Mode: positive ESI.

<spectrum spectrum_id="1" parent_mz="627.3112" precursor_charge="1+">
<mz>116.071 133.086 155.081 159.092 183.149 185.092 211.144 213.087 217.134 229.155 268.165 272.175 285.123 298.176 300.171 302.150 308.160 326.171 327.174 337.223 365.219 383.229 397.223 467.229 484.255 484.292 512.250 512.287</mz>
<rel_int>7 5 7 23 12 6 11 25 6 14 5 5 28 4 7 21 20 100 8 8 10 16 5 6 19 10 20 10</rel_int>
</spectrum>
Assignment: Ion C31H43N6O8+, likely [M+H]+ of C31H42N6O8; structure open. Likely class: Polypeptides. tR 3.6 min.

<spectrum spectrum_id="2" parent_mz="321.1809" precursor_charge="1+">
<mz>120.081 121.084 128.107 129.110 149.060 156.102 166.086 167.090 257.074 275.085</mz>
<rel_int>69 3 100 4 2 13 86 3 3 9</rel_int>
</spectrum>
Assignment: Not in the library, but it fragments like Valylphenylalanine (CC(C)C(N)C(=O)NC(Cc1ccccc1)C(=O)O) offset by +56.0262 = +C3H4O. Ion C17H25N2O4+, neutral C17H24N2O4. The formula is firmer than the structure. tR 3.9 min.

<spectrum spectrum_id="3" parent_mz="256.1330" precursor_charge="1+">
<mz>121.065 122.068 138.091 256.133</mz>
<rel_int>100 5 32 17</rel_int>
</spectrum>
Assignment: Composition C16H18NO2+; not identified further. tR 4.0 min.

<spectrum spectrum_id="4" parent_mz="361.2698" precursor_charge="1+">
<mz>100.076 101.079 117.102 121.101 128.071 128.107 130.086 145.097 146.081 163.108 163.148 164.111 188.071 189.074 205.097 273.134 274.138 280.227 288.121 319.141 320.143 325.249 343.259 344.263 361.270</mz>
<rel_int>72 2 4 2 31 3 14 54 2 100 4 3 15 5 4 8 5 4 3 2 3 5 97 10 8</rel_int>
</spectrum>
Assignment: Level 3: related to the [M+H]+ ion of 3-hydroxylauroyl lysine, CCCCCCCCCC(O)CC(=O)NC(CCCCN)C(=O)O, with +O (+15.9949 Da). Ion C18H37N2O5+, neutral C18H36N2O5. The link is tentative. tR 4.0 min.

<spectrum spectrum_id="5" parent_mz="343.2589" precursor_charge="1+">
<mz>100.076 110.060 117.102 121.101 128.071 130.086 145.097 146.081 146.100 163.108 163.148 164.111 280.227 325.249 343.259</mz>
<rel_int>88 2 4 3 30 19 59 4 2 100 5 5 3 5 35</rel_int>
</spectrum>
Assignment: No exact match. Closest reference: FA 12:1 amide of lysine ([M+H]+ 327.2642), shifted by +15.9949 (+O). Likely C18H34N2O4, observed as [M+H]+. Likely change: an extra oxygen (hydroxylated or oxidized form). The formula is firmer than the structure. Possibly an in-source product of scan 4. tR 4.1 min.

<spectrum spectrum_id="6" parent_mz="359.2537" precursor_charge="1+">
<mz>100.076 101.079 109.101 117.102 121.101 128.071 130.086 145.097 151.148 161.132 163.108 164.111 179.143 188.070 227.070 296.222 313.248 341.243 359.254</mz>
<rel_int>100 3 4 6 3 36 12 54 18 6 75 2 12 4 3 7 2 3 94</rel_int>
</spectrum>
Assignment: Ion C18H35N2O5+, likely [M+H]+ of C18H34N2O5; structure open. tR 4.1 min.

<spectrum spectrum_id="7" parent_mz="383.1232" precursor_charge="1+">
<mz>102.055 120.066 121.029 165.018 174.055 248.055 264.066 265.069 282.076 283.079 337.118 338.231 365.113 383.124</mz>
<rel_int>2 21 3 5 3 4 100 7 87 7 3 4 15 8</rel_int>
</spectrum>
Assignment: Ion C20H19N2O6+, likely [M+H]+ of C20H18N2O6; structure open. tR 4.1 min.

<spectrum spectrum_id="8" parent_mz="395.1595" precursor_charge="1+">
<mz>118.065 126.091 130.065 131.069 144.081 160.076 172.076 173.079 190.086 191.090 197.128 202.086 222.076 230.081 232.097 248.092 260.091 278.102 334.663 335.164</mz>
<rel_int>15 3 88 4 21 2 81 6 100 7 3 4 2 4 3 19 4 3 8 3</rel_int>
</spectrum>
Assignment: Ion C22H23N2O5+, likely [M+H]+ of C22H22N2O5; structure open. Likely class: Indoles and derivatives. tR 4.2 min.
Structure candidates for C22H22N2O5 [M+H]+, most likely first: O=C(O)C(O)Cc1c(C(c2c[nH]c3ccccc23)C(O)CO)[nH]c2ccccc12 (in silico): 0.13; none of these: 0.87

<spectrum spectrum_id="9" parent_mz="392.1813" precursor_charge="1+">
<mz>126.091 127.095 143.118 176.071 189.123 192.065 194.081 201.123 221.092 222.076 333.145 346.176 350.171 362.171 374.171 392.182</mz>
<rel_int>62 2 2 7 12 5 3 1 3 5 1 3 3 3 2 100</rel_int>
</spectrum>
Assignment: Ion C19H26N3O6+, likely [M+H]+ of C19H25N3O6; structure open. Likely class: Carboxylic acids and derivatives. tR 4.2 min.

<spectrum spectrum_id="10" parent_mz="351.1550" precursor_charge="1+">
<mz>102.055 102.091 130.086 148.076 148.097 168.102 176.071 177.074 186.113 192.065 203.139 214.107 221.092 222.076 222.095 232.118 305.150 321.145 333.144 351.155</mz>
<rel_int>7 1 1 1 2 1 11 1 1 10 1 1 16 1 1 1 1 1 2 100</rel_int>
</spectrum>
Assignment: Composition C17H23N2O6+; not identified further. Likely class: Carboxylic acids and derivatives. tR 4.3 min.

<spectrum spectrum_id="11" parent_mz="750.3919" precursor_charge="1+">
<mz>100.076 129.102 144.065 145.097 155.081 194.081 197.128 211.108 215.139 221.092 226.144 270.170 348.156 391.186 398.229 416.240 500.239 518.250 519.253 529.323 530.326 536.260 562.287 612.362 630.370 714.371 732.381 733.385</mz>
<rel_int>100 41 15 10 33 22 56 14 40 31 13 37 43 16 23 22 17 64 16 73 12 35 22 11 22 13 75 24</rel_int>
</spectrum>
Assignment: Ion C36H56N5O12+, likely [M+H]+ of C36H55N5O12; structure open. Likely class: Carboxylic acids and derivatives. tR 4.3 min.

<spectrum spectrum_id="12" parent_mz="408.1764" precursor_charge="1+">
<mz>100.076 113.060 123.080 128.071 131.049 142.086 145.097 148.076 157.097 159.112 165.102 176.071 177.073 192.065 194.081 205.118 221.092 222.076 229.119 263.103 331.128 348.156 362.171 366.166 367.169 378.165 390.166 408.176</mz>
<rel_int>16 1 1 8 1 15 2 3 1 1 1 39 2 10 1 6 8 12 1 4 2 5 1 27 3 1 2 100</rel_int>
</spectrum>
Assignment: Ion C19H26N3O7+, likely [M+H]+ of C19H25N3O7; structure open. Likely class: Carboxylic acids and derivatives. tR 4.3 min.
Structure candidates for C19H25N3O7 [M+H]+, most likely first: CC(=O)N(O)CCCCC(NC(=O)C1N=C(c2ccccc2O)OC1C)C(=O)O (in silico): 0.21; none of these: 0.79

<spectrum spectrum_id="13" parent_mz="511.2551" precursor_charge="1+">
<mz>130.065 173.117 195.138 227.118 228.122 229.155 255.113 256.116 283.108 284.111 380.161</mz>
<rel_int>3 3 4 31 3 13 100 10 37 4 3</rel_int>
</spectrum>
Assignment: Ion C27H35N4O6+, likely [M+H]+ of C27H34N4O6; structure open. tR 4.4 min.

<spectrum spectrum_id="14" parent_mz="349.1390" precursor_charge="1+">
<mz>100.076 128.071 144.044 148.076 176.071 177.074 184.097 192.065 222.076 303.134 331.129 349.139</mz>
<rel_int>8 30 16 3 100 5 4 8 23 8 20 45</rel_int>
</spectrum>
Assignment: Ion C17H21N2O6+, likely [M+H]+ of C17H20N2O6; structure open. Likely class: Carboxylic acids and derivatives. tR 4.5 min.

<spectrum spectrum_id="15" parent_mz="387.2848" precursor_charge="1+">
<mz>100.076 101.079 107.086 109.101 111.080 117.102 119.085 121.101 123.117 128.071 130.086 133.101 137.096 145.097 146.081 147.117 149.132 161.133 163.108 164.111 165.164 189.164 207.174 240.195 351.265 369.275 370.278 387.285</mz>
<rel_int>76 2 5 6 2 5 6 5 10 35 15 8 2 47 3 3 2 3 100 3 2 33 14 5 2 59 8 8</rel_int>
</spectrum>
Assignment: Ion C20H39N2O5+, likely [M+H]+ of C20H38N2O5; structure open. Likely class: Carboxylic acids and derivatives. tR 4.6 min.

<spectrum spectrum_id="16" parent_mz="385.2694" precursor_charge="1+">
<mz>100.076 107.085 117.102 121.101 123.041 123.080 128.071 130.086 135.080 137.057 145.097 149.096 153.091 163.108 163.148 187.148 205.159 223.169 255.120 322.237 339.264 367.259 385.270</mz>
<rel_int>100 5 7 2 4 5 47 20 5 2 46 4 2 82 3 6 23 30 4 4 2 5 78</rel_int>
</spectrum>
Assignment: Tentative composition C20H37N2O5+. tR 4.7 min.

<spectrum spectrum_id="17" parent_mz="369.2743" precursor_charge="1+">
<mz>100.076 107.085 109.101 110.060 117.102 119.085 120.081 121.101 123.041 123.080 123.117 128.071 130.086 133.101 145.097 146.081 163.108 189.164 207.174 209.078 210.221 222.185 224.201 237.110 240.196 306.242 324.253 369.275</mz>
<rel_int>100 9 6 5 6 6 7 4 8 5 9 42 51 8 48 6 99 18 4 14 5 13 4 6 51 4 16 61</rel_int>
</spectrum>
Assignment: Tentative composition C20H37N2O4+. tR 4.7 min.

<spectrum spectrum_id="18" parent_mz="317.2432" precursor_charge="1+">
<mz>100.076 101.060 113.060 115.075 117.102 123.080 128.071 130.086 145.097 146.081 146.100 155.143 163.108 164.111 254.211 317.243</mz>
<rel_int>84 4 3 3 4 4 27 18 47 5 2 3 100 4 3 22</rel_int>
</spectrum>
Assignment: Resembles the [M+H]+ spectrum of C10:0 N-Acyl Lysine (CCCCCCCCCC(=O)NCCCCC(N)C(=O)O, m/z 301.2486); the precursor differs by +O. That gives C16H32N2O4 ([M+H]+). Reads as an extra oxygen (hydroxylated or oxidized form). The scaffold is a hypothesis. tR 4.8 min.

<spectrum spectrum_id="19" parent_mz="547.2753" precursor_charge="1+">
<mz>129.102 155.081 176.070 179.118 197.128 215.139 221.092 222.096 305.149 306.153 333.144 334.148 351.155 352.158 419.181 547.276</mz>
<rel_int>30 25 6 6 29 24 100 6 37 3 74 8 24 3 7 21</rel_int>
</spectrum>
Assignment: No confident match or formula. tR 4.9 min.

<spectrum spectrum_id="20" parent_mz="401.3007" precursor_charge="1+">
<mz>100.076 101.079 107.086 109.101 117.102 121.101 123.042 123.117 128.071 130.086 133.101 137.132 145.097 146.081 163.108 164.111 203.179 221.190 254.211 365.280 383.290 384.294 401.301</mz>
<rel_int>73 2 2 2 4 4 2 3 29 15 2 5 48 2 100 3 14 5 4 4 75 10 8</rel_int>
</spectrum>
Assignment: Ion C21H41N2O5+, likely [M+H]+ of C21H40N2O5; structure open. tR 4.9 min.

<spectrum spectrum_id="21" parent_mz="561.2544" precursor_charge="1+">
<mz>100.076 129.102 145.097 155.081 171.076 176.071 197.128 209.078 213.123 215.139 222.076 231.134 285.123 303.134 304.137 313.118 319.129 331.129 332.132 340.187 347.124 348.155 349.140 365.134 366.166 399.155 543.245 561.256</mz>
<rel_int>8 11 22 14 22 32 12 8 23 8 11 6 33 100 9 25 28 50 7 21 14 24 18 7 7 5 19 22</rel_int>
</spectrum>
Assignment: Ion C33H35F2N2O4+; neutral C33H34F2N2O4, RDBE 17; structure open. tR 5.0 min.

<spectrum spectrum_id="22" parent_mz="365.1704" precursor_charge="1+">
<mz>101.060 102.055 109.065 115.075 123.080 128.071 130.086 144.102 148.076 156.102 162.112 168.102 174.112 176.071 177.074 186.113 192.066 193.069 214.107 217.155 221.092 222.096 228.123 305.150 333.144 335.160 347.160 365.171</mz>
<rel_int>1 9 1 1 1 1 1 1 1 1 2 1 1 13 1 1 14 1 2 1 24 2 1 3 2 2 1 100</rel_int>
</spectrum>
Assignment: Ion C18H25N2O6+, likely [M+H]+ of C18H24N2O6; structure open. tR 5.0 min.

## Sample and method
Organism: Streptomyces sp.
Acquired on: Q Exactive
Study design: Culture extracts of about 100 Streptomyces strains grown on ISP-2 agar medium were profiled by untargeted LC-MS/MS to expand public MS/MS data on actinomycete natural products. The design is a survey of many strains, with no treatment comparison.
Preparation in this study: Strains grown 14 days at 28 C on solid ISP-2 in 96-deep-well plates, extracted with methanol by sonication, dried, redissolved in 50% methanol. Kinetex C18 UHPLC, Q Exactive, positive mode DDA.
Sample metadata: medium: ISP-2 agar; material: culture extract; method: C18 reversed phase, positive mode DDA, Q Exactive; extract: methanol; time: 14 days
Title: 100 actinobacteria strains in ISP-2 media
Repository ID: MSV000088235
